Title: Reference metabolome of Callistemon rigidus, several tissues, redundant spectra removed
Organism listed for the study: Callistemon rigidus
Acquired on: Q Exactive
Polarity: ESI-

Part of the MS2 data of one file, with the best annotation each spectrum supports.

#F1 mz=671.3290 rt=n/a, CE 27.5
59.014; 0.09 <C2H3O2->,
71.014; 0.07 <C3H3O2->,
81.035; 0.03,
83.050; 0.08 <C5H7O->,
89.024; 0.04 <C3H5O3->,
93.035; 0.03,
97.030; 0.05 <C5H5O2->,
101.024; 0.05 <C4H5O3->,
109.066; 0.18 <C7H9O->,
113.025; 0.03,
125.025; 0.04 <C6H5O3->,
125.098; 0.03,
135.082; 0.04,
163.113; 0.14 <C11H15O->,
165.129; 0.03,
169.014; 0.03,
171.103; 0.08 <C9H15O3->,
181.123; 0.03,
201.114; 0.05 <C10H17O4->,
207.103; 0.52 <C12H15O3->,
208.106; 0.03,
209.118; 1.00 <C12H17O3->,
210.122; 0.06,
225.113; 0.32 <C12H17O4->,
227.129; 0.12 <C12H19O4->,
235.083; 0.04,
253.093; 0.09 <C9H17O8->,
357.264; 0.04,
399.219; 0.05 <C24H31O5->,
417.228; 0.06 <C24H33O6->,
443.194; 0.04,
461.204; 0.10 <C21H33O11->,
473.367; 0.05,
635.306; 0.09 <C33H47O12- (loss of 2 H2O)>,
653.319; 0.13 <C33H49O13- (loss of H2O)>,
671.328; 0.26 <precursor>
Annotation: Ion C33H51O14-, likely [M-H]- of C33H52O14; structure open. Confidence 0.81.

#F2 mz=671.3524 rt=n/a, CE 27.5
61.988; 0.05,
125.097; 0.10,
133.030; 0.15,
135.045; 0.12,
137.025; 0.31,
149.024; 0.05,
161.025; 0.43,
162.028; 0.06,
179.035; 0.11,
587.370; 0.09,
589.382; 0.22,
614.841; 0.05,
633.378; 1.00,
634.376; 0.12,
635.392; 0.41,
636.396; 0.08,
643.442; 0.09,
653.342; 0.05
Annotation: No annotation.

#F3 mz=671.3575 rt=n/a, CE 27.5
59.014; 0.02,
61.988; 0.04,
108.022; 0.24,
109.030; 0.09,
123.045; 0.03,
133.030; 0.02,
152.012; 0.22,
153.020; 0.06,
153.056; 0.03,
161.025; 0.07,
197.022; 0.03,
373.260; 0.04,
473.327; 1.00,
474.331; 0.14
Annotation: No annotation.

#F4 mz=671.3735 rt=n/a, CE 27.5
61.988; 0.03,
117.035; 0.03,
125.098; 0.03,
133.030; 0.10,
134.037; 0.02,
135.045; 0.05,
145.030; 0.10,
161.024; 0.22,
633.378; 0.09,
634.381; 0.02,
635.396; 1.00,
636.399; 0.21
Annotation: Unknown.

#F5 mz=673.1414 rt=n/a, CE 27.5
59.014; 0.02,
69.034; 0.02,
71.014; 0.04 <C3H3O2->,
97.030; 0.02,
101.025; 0.02,
107.014; 0.10,
109.030; 0.03,
113.024; 0.02,
121.030; 0.03,
122.037; 0.02,
123.009; 0.07,
123.045; 0.03,
125.025; 0.87 <C6H5O3->,
126.028; 0.02,
140.011; 0.02,
143.035; 0.05 <C6H7O4->,
151.004; 0.05,
152.011; 0.03,
165.056; 0.04 <C9H9O3->,
167.035; 0.09 <C8H7O4->,
168.007; 0.03,
169.014; 1.00 <C7H5O5->,
170.018; 0.04,
207.066; 0.13 <C11H11O4->,
295.047; 0.03,
311.077; 0.22 <C14H15O8->,
313.057; 0.25 <C13H13O9->,
314.060; 0.02,
361.165; 0.08,
465.067; 0.29 <C20H17O13->,
466.071; 0.03,
521.129; 0.03,
673.141; 0.71 <precursor>
Annotation: Ion C31H29O17-, likely [M-H]- of C31H30O17; structure open. Confidence 0.99.

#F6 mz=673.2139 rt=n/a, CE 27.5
59.014; 0.02,
61.988; 0.03,
68.986; 0.07,
68.990; 0.02,
71.014; 0.03 <C3H3O2->,
83.014; 0.02,
85.030; 0.02,
88.988; 0.04 <C2HO4->,
95.014; 0.02,
97.030; 0.02,
107.014; 0.09,
109.030; 0.03 <C6H5O2->,
111.009; 0.03 <C5H3O3->,
113.024; 0.02,
123.009; 0.12,
124.017; 0.02,
125.025; 0.50 <C6H5O3->,
136.017; 0.09 <C7H4O3-•>,
136.988; 0.02,
137.025; 0.06 <C7H5O3->,
139.004; 0.04,
140.012; 0.03,
141.020; 0.02,
151.004; 0.07,
151.040; 0.14 <C8H7O3->,
168.007; 0.05,
169.014; 0.62 <C7H5O5->,
183.030; 0.03 <C8H7O5->,
211.025; 0.02,
300.027; 0.06,
313.056; 0.17 <C13H13O9->,
327.073; 0.02,
329.140; 0.02,
509.132; 0.02,
583.110; 0.06,
673.214; 1.00 <precursor>
Annotation: Ion C33H37O15-, likely [M-H]- of C33H38O15; structure open. Confidence 0.96.

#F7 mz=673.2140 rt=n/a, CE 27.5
59.014; 0.02,
95.014; 0.02,
107.014; 0.14,
123.009; 0.03,
124.017; 0.02,
125.025; 0.88 <C6H5O3->,
126.028; 0.02,
133.030; 0.02,
137.025; 0.02,
151.003; 0.04,
167.035; 0.02,
169.014; 1.00 <C7H5O5->,
170.018; 0.04,
259.061; 0.09 <C14H11O5->,
269.046; 0.14 <C15H9O5->,
287.056; 0.13 <C15H11O6->,
673.214; 0.42 <precursor>
Annotation: Ion C33H37O15-, likely [M-H]- of C33H38O15; structure open. Confidence 0.96.

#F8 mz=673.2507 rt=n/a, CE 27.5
71.013; 0.05,
85.028; 0.02,
101.024; 0.04,
107.013; 0.04,
108.020; 0.05,
109.028; 0.05,
116.927; 0.03,
121.030; 0.09 <C7H5O2->,
122.038; 0.08,
123.009; 0.03,
123.044; 0.10,
125.025; 0.04,
147.045; 0.05 <C9H7O2->,
151.004; 0.05,
152.012; 0.07,
153.018; 0.02,
165.056; 0.18 <C9H9O3->,
167.035; 0.35 <C8H7O4->,
169.015; 0.03,
179.072; 0.06 <C10H11O3->,
296.053; 0.05,
311.077; 1.00 <C14H15O8->,
312.081; 0.07,
315.124; 0.02,
346.142; 0.06,
347.149; 0.03,
361.166; 0.35 <C20H25O6->,
362.170; 0.03,
673.255; 0.21 <precursor>
Annotation: Ion formula C34H41O14-; adduct and structure open. Confidence 1.00.

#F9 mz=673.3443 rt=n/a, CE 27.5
58.006; 0.03,
59.014; 0.13 <C2H3O2->,
61.988; 0.03,
71.014; 0.43 <C3H3O2->,
73.029; 0.05 <C3H5O2->,
81.035; 0.04 <C5H5O->,
83.050; 0.06 <C5H7O->,
89.024; 0.06 <C3H5O3->,
101.025; 0.08 <C4H5O3->,
109.066; 0.04 <C7H9O->,
113.024; 0.05 <C5H5O3->,
125.097; 0.05 <C8H13O->,
163.113; 0.08 <C11H15O->,
165.129; 0.03,
171.103; 0.13 <C9H15O3->,
183.139; 0.11 <C11H19O2->,
199.134; 0.25 <C11H19O3->,
201.113; 0.19 <C10H17O4->,
207.103; 0.14 <C12H15O3->,
209.118; 1.00 <C12H17O3->,
210.122; 0.08,
211.134; 0.62 <C12H19O3->,
225.114; 0.16 <C12H17O4->,
227.129; 0.67 <C12H19O4->,
228.132; 0.05,
235.082; 0.06 <C9H15O7->,
235.134; 0.04 <C14H19O3->,
247.134; 0.04 <C15H19O3->,
253.093; 0.16 <C9H17O8->,
401.233; 0.06 <C24H33O5->,
419.242; 0.05,
461.200; 0.04,
463.220; 0.09 <C21H35O11->,
637.323; 0.08 <C33H49O12- (loss of 2 H2O)>,
655.332; 0.11,
673.344; 0.17 <precursor>
Annotation: Ion formula C33H53O14-; adduct and structure open. Confidence 0.93.

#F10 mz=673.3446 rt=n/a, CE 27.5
59.014; 0.07 <C2H3O2->,
61.988; 0.06,
69.063; 0.07,
71.014; 0.19 <C3H3O2->,
73.029; 0.04,
83.050; 0.06 <C5H7O->,
89.025; 0.04,
101.024; 0.06 <C4H5O3->,
109.066; 0.04,
113.025; 0.05 <C5H5O3->,
123.045; 0.03,
125.098; 0.02,
161.046; 0.03,
163.113; 0.07 <C11H15O->,
165.128; 0.04 <C11H17O->,
171.103; 0.12 <C9H15O3->,
181.124; 0.03,
183.139; 0.10 <C11H19O2->,
185.118; 0.03,
199.134; 0.15 <C11H19O3->,
201.114; 0.12 <C10H17O4->,
207.103; 0.10 <C12H15O3->,
209.118; 1.00 <C12H17O3->,
210.122; 0.06,
211.134; 0.36 <C12H19O3->,
225.113; 0.13 <C12H17O4->,
227.129; 0.47 <C12H19O4->,
235.083; 0.05 <C9H15O7->,
247.133; 0.03,
253.093; 0.12 <C9H17O8->,
401.233; 0.04,
445.209; 0.03,
475.342; 0.04,
637.321; 0.05,
655.333; 0.09 <C33H51O13- (loss of H2O)>,
673.340; 0.13 <precursor>
Annotation: Ion formula C33H53O14-; adduct and structure open. Confidence 0.93.

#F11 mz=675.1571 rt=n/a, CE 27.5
59.014; 0.03,
61.988; 0.03,
71.014; 0.05 <C3H3O2->,
79.019; 0.03,
97.030; 0.03,
107.014; 0.08,
109.066; 0.02,
111.009; 0.05 <C5H3O3->,
111.045; 0.07 <C6H7O2->,
123.009; 0.11,
123.046; 0.04,
124.017; 0.04,
125.025; 0.86 <C6H5O3->,
126.028; 0.03,
136.988; 0.02,
137.024; 0.04,
139.004; 0.05,
139.040; 0.12 <C7H7O3->,
140.012; 0.04,
151.004; 0.07,
165.092; 0.16 <C10H13O2->,
168.007; 0.09,
169.014; 1.00 <C7H5O5->,
170.018; 0.06,
177.020; 0.03,
209.082; 0.38 <C11H13O4->,
209.119; 0.06 <C12H17O3->,
211.025; 0.09 <C9H7O6->,
221.046; 0.14 <C11H9O5->,
295.046; 0.06 <C13H11O8->,
313.056; 0.24 <C13H13O9->,
391.270; 0.04,
465.067; 0.36 <C20H17O13->,
466.068; 0.04,
523.145; 0.08 <C24H27O13- (loss of C7H4O4)>,
675.156; 0.99 <precursor>
Annotation: Ion formula C31H31O17-; adduct and structure open. Confidence 1.00.

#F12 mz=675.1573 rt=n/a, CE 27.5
61.988; 0.03,
71.013; 0.03,
85.029; 0.02,
95.013; 0.03,
97.029; 0.04,
107.014; 0.10,
109.029; 0.03,
111.008; 0.04,
111.044; 0.04,
123.009; 0.09,
124.016; 0.03,
125.025; 0.92 <C6H5O3->,
126.028; 0.04,
137.024; 0.03,
139.004; 0.05,
139.040; 0.10 <C7H7O3->,
140.012; 0.04,
143.034; 0.03,
151.004; 0.04,
165.092; 0.08 <C10H13O2->,
166.998; 0.03,
167.034; 0.02,
168.007; 0.09,
169.014; 1.00 <C7H5O5->,
170.018; 0.04,
193.013; 0.02,
209.082; 0.24 <C11H13O4->,
211.024; 0.05 <C9H7O6->,
271.045; 0.02,
295.045; 0.05,
313.057; 0.24 <C13H13O9->,
465.068; 0.36 <C20H17O13->,
466.072; 0.04,
494.138; 0.04,
523.142; 0.04,
675.147; 0.67
Annotation: Ion formula C31H31O17-; adduct and structure open. Confidence 1.00.
